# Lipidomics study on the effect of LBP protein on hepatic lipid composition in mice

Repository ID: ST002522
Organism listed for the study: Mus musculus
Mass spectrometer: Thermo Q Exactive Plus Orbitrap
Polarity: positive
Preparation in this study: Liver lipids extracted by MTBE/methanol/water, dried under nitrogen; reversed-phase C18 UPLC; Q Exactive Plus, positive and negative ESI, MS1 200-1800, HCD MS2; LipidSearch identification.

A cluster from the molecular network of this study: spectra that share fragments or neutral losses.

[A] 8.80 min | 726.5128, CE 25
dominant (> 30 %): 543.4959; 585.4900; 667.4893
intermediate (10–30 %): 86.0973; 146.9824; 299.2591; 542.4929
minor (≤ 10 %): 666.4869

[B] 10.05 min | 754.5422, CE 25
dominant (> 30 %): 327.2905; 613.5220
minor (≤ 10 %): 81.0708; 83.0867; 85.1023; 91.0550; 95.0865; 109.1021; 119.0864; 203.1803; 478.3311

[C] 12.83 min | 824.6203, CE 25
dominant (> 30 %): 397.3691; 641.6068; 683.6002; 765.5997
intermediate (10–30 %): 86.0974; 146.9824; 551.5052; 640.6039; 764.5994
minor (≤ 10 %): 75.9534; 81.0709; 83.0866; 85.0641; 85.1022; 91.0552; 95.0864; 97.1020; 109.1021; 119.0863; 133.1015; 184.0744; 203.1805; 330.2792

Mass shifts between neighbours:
C = B +C5H10 (70.0781)
C = A +C7H14 (98.1075)

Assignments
B: Level 3: PE 37:4 | C42H76NO8P | [M+H]+.
C: C47H87NO8P+; most likely C47H86NO8P as [M+H]+. No structure assigned.
A: C40H73NO8P+; most likely C40H72NO8P as [M+H]+. No structure assigned. Class: Glycerophospholipids.
